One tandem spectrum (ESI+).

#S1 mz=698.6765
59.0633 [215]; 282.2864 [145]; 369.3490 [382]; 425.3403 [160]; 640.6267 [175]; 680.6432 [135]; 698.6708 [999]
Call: cholesteryl ester; CE 20:0; C47H84O2; [M+NH4]+. Observed at 8.3 min.
Peak assignments: 680.6432 C47H84O2+•

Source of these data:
Source: Homo sapiens
Material: fasted plasma
Clinical group: healthy control
Method: positive mode QTOF
Title: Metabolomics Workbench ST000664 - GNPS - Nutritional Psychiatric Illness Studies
